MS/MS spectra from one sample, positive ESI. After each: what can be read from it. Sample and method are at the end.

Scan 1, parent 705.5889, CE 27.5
large [>33%]: 184.0730. medium [8-33%]: 86.0962 [C5H12N+]. small [<8%]: 124.9996 [C2H6O4P+] 185.0766.
Annotation: [M+H]+ of SM 34:0;O2, C39H81N2O6P (rule-based lipid annotation).

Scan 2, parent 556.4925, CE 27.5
large [>33%]: 257.2106 [C15H29O3+] 339.2885 [C21H39O3+] 521.4560 [C33H61O4+ (loss of H2O + NH3)]. medium [8-33%]: 57.0701 [C4H9+] 67.0542 [C5H7+] 69.0697 [C5H9+] 71.0854 [C5H11+] 81.0698 [C6H9+] 83.0853 [C6H11+] 89.0596 95.0853 [C7H11+] 109.1011 [C8H13+] 285.2415 [C17H33O3+] 311.2573 [C19H35O3+].
Annotation: diacylglycerol; DG 12:0_18:1; C33H62O5; [M+NH4]+.

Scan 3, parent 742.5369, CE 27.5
large [>33%]: 67.0543 [C5H7+] 69.0699 [C5H9+] 81.0697 [C6H9+] 83.0853 [C6H11+] 93.0697 [C7H9+] 95.0854 [C7H11+] 109.1010 [C8H13+] 184.0732 601.5175 [C39H69O4+]. medium [8-33%]: 79.0541 [C6H7+] 107.0853 [C8H11+] 121.1009 [C9H13+] 135.1166 [C10H15+] 602.5209.
Annotation: The ion is C41H77NO8P+. Class: Glycerophospholipids. (p = 1.00).

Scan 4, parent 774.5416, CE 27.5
large [>33%]: 385.2729 [C25H37O3+] 390.2758 [C20H41NO4P+]. medium [8-33%]: 67.0542 79.0541 81.0698 91.0540 [C7H7+] 93.0697 [C7H9+] 95.0853 [C7H11+] 105.0697 [C8H9+] 107.0853 [C8H11+] 119.0854 [C9H11+] 131.0853 [C10H11+] 133.1009 [C10H13+] 292.2992 [C20H38N+].
Annotation: Level 3: C45H76NO7P | [M+H]+ | PE O-40:8 or isomer.

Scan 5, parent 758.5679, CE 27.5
large [>33%]: 184.0731. medium [8-33%]: 86.0962 [C5H12N+]. small [<8%]: 124.9996 [C2H6O4P+].
Annotation: phosphatidylcholine; PC 34:2; C42H80NO8P; [M+H]+. Sum composition; the individual chains are not resolved.

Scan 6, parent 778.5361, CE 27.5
large [>33%]: 57.0701 [C4H9+] 67.0543 [C5H7+] 71.0855 [C5H11+] 79.0541 [C6H7+] 81.0697 [C6H9+] 85.1010 [C6H13+] 91.0541 [C7H7+] 93.0698 [C7H9+] 95.0854 [C7H11+] 105.0698 [C8H9+] 117.0696 [C9H9+] 119.0854 [C9H11+] 131.0853 [C10H11+] 637.5175 [C42H69O4+].
Annotation: The ion is C44H77NO8P+. (p = 1.00).

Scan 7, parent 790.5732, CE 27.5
large [>33%]: 184.0730. medium [8-33%]: 86.0962 [C5H12N+]. small [<8%]: 60.0809 124.9996 [C2H6O4P+].
Annotation: [M+H]+ of PC O-38:7, C46H80NO7P (rule-based lipid annotation).

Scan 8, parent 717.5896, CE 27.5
large [>33%]: 184.0730. medium [8-33%]: 86.0962 [C5H12N+] 576.5056. small [<8%]: 67.0542 [C5H7+] 81.0697 [C6H9+] 95.0853 [C7H11+] 124.9996.
Annotation: [M+H]+ of SM 35:1;O2, C40H81N2O6P (rule-based lipid annotation).

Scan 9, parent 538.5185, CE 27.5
large [>33%]: 264.2681 [C18H34N+]. medium [8-33%]: 252.2684 [C17H34N+] 282.2784 [C18H36NO+]. small [<8%]: 82.0649 265.2717.
Annotation: [M+H]+ of Cer 18:1;O2/16:0, C34H67NO3 (rule-based lipid annotation).

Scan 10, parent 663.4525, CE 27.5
large [>33%]: 439.2023 [C26H32O4P+] 495.2646 [C30H40O4P+] 551.3274 [C34H48O4P+] 607.3893 [C38H56O4P+ (loss of C4H8)]. medium [8-33%]: 57.0700 289.0979 327.0772 [C18H16O4P+] 327.2288 345.1604 383.1396 [C22H24O4P+] 496.2674 552.3300 608.3905 663.4506 [precursor].
Annotation: Formula C42H63O4P, ion [M+H]+. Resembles Tris(2,4-di-tert-butylphenyl)phosphate (CC(C)(C)c1ccc(OP(=O)(Oc2ccc(C(C)(C)C)cc2C(C)(C)C)Oc2ccc(C(C)(C)C)cc2C(C)(C)C)c(C(C)(C)C)c1) but not peak for peak; possibly an isomer. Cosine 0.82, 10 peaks.

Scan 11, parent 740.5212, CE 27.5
large [>33%]: 95.0854 [C7H11+] 313.2728 [C19H37O3+]. medium [8-33%]: 57.0701 [C4H9+] 67.0542 [C5H7+] 71.0855 [C5H11+] 79.0540 [C6H7+] 81.0697 [C6H9+] 85.1010 [C6H13+] 91.0540 [C7H7+] 105.0696 [C8H9+] 109.1010 [C8H13+] 119.0852 [C9H11+] 184.0730 599.5015 [C39H67O4+].
Annotation: The ion is C41H75NO8P+. (p = 1.00).

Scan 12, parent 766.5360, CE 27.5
large [>33%]: 184.0730. medium [8-33%]: 57.0701 [C4H9+] 67.0542 [C5H7+] 71.0855 [C5H11+] 81.0697 [C6H9+] 86.0962 [C5H12N+] 91.0541 [C7H7+] 95.0853 [C7H11+] 105.0697 [C8H9+] 625.5168 [C41H69O4+]. small [<8%]: 79.0541 [C6H7+] 93.0697 [C7H9+] 109.1010 [C8H13+] 341.3043 [C21H41O3+].
Annotation: The ion is C43H77NO8P+. (p = 0.98).

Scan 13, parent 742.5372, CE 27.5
large [>33%]: 57.0701 [C4H9+] 67.0542 [C5H7+] 71.0854 [C5H11+] 79.0541 [C6H7+] 81.0697 [C6H9+] 93.0697 [C7H9+] 95.0853 [C7H11+] 109.1010 [C8H13+] 184.0731 601.5176 [C39H69O4+]. medium [8-33%]: 69.0699 [C5H9+] 83.0853 [C6H11+] 107.0853 [C8H11+] 121.1010 [C9H13+].
Annotation: The ion is C41H77NO8P+. (p = 1.00).

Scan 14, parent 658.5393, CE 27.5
large [>33%]: 337.2728 [C21H37O3+]. medium [8-33%]: 67.0542 [C5H7+] 69.0699 [C5H9+] 81.0697 [C6H9+] 93.0697 [C7H9+] 95.0853 [C7H11+] 109.1010 [C8H13+] 119.0854 [C9H11+] 121.1009 [C9H13+] 133.1009 [C10H13+] 203.1791 [C15H23+] 269.2259 [C20H29+] 338.2764 339.2886 [C21H39O3+].
Annotation: Likely formula C41H68O5 ([M+NH4]+, ion C41H72NO5+). (p = 0.98).

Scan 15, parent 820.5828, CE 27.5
large [>33%]: 184.0730. medium [8-33%]: 86.0962 [C5H12N+]. small [<8%]: 60.0809 124.9996 [C2H6O4P+].
Annotation: The ion is C47H83NO8P+. (p = 0.99).

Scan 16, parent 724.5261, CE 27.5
large [>33%]: 67.0543 [C5H7+] 79.0541 [C6H7+] 81.0697 [C6H9+] 91.0540 [C7H7+] 95.0853 [C7H11+] 266.2838 [C18H36N+] 361.2729 [C23H37O3+] 364.2603 [C18H39NO4P+]. medium [8-33%]: 93.0697 [C7H9+] 105.0697 [C8H9+] 119.0854 [C9H11+] 131.0853 [C10H11+] 133.1009 [C10H13+] 203.1793 [C15H23+].
Annotation: The ion is C41H75NO7P+. (p = 1.00).

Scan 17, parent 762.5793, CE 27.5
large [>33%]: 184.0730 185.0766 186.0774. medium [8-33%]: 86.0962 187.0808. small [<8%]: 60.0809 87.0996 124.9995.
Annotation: Unassigned.

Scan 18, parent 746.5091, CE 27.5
large [>33%]: 184.0730. medium [8-33%]: 86.0962 [C5H12N+]. small [<8%]: 60.0809 120.9659 124.9996 164.0080.
Annotation: The ion is C41H74NNaO7P+. This ion alone may not settle the call. (p = 0.97).

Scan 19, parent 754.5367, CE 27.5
large [>33%]: 81.0697 [C6H9+] 91.0540 [C7H7+] 95.0853 [C7H11+] 327.2885 [C20H39O3+]. medium [8-33%]: 57.0701 [C4H9+] 67.0542 [C5H7+] 71.0855 [C5H11+] 79.0541 [C6H7+] 85.1010 [C6H13+] 105.0697 [C8H9+] 109.1010 [C8H13+] 119.0853 [C9H11+] 184.0731 613.5168 [C40H69O4+].
Annotation: The ion is C42H77NO8P+. Class: Glycerophospholipids. (p = 1.00).

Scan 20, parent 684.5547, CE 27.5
large [>33%]: 67.0542 [C5H7+] 81.0697 [C6H9+] 93.0697 [C7H9+] 95.0853 [C7H11+] 337.2728 [C21H37O3+] 387.2886 [C25H39O3+]. medium [8-33%]: 79.0541 [C6H7+] 107.0853 [C8H11+] 109.1010 [C8H13+] 119.0854 [C9H11+] 121.1009 [C9H13+] 131.0854 [C10H11+] 133.1009 [C10H13+] 145.1009 [C11H13+].
Annotation: Likely formula C43H70O5 ([M+NH4]+, ion C43H74NO5+). (p = 0.97).

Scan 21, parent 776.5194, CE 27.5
large [>33%]: 120.9659 387.2885 [C25H39O3+] 390.2754. medium [8-33%]: 67.0542 [C5H7+] 69.0699 [C5H9+] 79.0541 [C6H7+] 81.0697 [C6H9+] 83.0854 [C6H11+] 91.0541 [C7H7+] 93.0697 [C7H9+] 95.0853 [C7H11+] 107.0852 [C8H11+] 164.0081 [C2H8NNaO4P+] 184.0730.
Annotation: Tentative composition C42H76NNaO8P+.

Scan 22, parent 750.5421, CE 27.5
large [>33%]: 67.0543 [C5H7+] 81.0697 [C6H9+] 91.0540 [C7H7+] 93.0697 [C7H9+] 95.0854 [C7H11+] 119.0853 [C9H11+] 361.2729 [C23H37O3+] 364.2603 [C18H39NO4P+] 387.2885 [C25H39O3+] 390.2758 [C20H41NO4P+]. medium [8-33%]: 79.0541 [C6H7+] 105.0697 [C8H9+] 107.0853 [C8H11+] 133.1009 [C10H13+].
Annotation: The ion is C43H77NO7P+. Class: Glycerophospholipids. (p = 1.00).

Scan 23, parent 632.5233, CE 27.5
large [>33%]: 285.2434 313.2732 [C19H37O3+]. medium [8-33%]: 57.0701 [C4H9+] 67.0543 [C5H7+] 71.0854 [C5H11+] 81.0698 [C6H9+] 85.1010 [C6H13+] 93.0697 [C7H9+] 95.0853 [C7H11+] 109.1009 [C8H13+] 131.0855 [C10H11+] 145.1010 [C11H13+] 201.1638 [C15H21+] 267.2104 [C20H27+].
Annotation: Likely formula C39H66O5 ([M+NH4]+, ion C39H70NO5+). (p = 0.97).

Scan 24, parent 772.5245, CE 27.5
large [>33%]: 184.0730. medium [8-33%]: 86.0962 [C5H12N+] 120.9659 164.0080 [C2H8NNaO4P+]. small [<8%]: 60.0809 124.9996.
Annotation: The ion is C43H76NNaO7P+. This ion alone may not settle the call. (p = 0.96).

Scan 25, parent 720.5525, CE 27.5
large [>33%]: 184.0730. medium [8-33%]: 86.0962 [C5H12N+]. small [<8%]: 60.0809 124.9996 [C2H6O4P+].
Annotation: Lipid: PC 31:0 (C39H78NO8P, [M+H]+).

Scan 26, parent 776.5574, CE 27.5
large [>33%]: 387.2885 [C25H39O3+] 390.2757 [C20H41NO4P+]. medium [8-33%]: 67.0543 [C5H7+] 79.0541 [C6H7+] 81.0697 [C6H9+] 91.0540 [C7H7+] 93.0697 [C7H9+] 95.0853 [C7H11+] 105.0697 [C8H9+] 107.0853 [C8H11+] 119.0853 [C9H11+] 120.9659 361.2728 [C23H37O3+] 388.2935.
Annotation: The ion is C45H79NO7P+. (p = 1.00).

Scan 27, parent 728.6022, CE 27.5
large [>33%]: 264.2681 [C18H34N+]. medium [8-33%]: 265.2714. small [<8%]: 57.0701 [C4H9+] 71.0854 252.2683 [C17H34N+] 282.2787 [C18H36NO+] 548.5425.
Annotation: Fragments are those of a hexosylceramide. Mass fits HexCer 18:1;O2/18:0, C42H81NO8, as [M+H]+.

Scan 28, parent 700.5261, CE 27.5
large [>33%]: 337.2727 [C21H37O3+]. medium [8-33%]: 67.0542 [C5H7+] 69.0699 [C5H9+] 81.0697 [C6H9+] 83.0853 [C6H11+] 95.0853 [C7H11+] 109.1010 [C8H13+] 266.2837 [C18H36N+] 338.2763 364.2602 [C18H39NO4P+]. small [<8%]: 55.0544 [C4H7+] 93.0697 [C7H9+] 107.0853 [C8H11+] 121.1010 [C9H13+].
Annotation: The ion is C39H75NO7P+. (p = 1.00).

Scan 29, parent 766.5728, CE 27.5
large [>33%]: 184.0730. medium [8-33%]: 86.0962 [C5H12N+]. small [<8%]: 60.0809 95.0854 124.9996 [C2H6O4P+].
Annotation: ether phosphatidylcholine; PC O-36:5; C44H80NO7P; [M+H]+. Only the total of carbons and double bonds is known.

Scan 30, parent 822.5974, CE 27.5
large [>33%]: 184.0730. medium [8-33%]: 86.0962 [C5H12N+]. small [<8%]: 60.0809 124.9996 [C2H6O4P+] 185.0768.
Annotation: The ion is C47H85NO8P+. (p = 0.99).

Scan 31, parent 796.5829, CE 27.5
large [>33%]: 184.0730. medium [8-33%]: 86.0962 [C5H12N+]. small [<8%]: 60.0809 124.9996 [C2H6O4P+] 185.0767.
Annotation: The ion is C45H83NO8P+. Class: Glycerophospholipids. (p = 0.94).

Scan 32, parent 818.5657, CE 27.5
large [>33%]: 184.0730. medium [8-33%]: 86.0962 [C5H12N+]. small [<8%]: 60.0809 124.9996.
Annotation: The ion is C45H82NNaO8P+. This ion alone may not settle the call. (p = 0.93).

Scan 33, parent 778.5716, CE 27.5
large [>33%]: 69.0698 [C5H9+] 184.0730. medium [8-33%]: 55.0545 [C4H7+] 57.0700 [C4H9+] 67.0542 [C5H7+] 71.0853 [C5H11+] 81.0697 [C6H9+] 83.0853 [C6H11+] 86.0962 [C5H12N+] 95.0853 [C7H11+] 97.1010 [C7H13+] 111.1165 [C8H15+] 116.1432 [C7H18N+]. small [<8%]: 109.1009 [C8H13+].
Annotation: The ion is best explained as C45H81NO7P+.
